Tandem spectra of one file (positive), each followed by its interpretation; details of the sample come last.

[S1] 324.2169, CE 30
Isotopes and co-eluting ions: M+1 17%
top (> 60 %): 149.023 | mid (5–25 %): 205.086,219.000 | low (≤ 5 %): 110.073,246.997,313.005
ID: Composition C18H30NO4+; not identified further. (p = 0.99). It comes off at 529 s.
Annotated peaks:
- 149.023 C8H5O3+

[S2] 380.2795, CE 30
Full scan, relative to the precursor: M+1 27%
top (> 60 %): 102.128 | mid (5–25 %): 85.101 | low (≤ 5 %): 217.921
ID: Composition C22H38NO4+; not identified further. (p = 0.93). It comes off at 531 s.
Annotated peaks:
- 102.128 C6H16N+
- 85.101 C6H13+

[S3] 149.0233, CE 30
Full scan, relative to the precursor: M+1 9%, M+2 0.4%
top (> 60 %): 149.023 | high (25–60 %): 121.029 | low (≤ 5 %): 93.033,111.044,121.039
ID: Composition C8H5O3+; not identified further. (p = 1.00). It comes off at 531 s.
Annotated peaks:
- 149.023 C8H5O3+ (precursor)
- 121.029 C7H5O2+
- 93.033 C6H5O+

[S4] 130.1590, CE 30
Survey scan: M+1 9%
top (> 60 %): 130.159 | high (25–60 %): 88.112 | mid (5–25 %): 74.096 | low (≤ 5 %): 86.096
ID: Composition C8H20N+; not identified further. Class: Organonitrogen compounds. (p = 1.00). It comes off at 531 s.
Annotated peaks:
- 130.159 C8H20N+ (precursor)
- 88.112 C5H14N+
- 74.096 C4H12N+

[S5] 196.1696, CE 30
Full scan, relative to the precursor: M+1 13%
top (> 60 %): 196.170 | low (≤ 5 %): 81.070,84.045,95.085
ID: Composition C12H22NO+; not identified further. (p = 1.00). It comes off at 531 s.
Annotated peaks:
- 196.170 C12H22NO+ (precursor)
- 95.085 C7H11+
- 84.045 C4H6NO+
- 81.070 C6H9+

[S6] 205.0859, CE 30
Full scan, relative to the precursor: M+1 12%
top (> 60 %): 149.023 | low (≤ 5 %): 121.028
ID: Composition C12H13O3+; not identified further. (p = 1.00). It comes off at 532 s.
Annotated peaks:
- 149.023 C8H5O3+

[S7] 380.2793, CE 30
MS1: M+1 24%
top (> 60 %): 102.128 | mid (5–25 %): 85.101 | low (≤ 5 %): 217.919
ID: Composition C22H38NO4+; not identified further. (p = 0.92). It comes off at 533 s.
Annotated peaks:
- 102.128 C6H16N+
- 85.101 C6H13+

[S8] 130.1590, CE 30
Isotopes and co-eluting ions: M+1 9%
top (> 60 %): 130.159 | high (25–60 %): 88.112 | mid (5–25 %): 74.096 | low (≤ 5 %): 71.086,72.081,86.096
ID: Composition C8H20N+; not identified further. Class: Organonitrogen compounds. (p = 1.00). It comes off at 534 s.
Annotated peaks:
- 130.159 C8H20N+ (precursor)
- 88.112 C5H14N+
- 74.096 C4H12N+

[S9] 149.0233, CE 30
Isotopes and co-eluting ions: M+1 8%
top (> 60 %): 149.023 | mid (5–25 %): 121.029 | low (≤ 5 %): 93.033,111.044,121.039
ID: Composition C8H5O3+; not identified further. (p = 1.00). It comes off at 534 s.
Annotated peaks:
- 149.023 C8H5O3+ (precursor)
- 121.029 C7H5O2+
- 93.033 C6H5O+

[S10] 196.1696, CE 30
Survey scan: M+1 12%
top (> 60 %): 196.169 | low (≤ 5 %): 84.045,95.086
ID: Composition C12H22NO+; not identified further. (p = 0.99). It comes off at 534 s.
Annotated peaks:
- 196.169 C12H22NO+ (precursor)
- 95.086 C7H11+
- 84.045 C4H6NO+

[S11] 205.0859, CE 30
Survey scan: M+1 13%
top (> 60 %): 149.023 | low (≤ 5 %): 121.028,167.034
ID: Composition C12H13O3+; not identified further. (p = 0.99). It comes off at 534 s.
Annotated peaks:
- 149.023 C8H5O3+

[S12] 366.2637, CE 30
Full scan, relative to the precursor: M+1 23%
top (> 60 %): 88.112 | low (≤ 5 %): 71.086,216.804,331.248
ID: Composition C21H36NO4+; not identified further. (p = 0.90). It comes off at 535 s.
Annotated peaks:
- 88.112 C5H14N+
- 71.086 C5H11+

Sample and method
Source: Homo sapiens
Mass spectrometer: Thermo Q Exactive HF hybrid Orbitrap
Study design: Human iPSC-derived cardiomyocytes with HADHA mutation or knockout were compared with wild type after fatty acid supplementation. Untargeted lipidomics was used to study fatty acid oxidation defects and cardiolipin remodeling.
Method: reversed phase C18, positive mode
Time: 6 days
Treatment: fatty acid supplementation
Mass range: lowmz
Genotype: HADHA mutant
Material: iPSC-derived cardiomyocytes
Data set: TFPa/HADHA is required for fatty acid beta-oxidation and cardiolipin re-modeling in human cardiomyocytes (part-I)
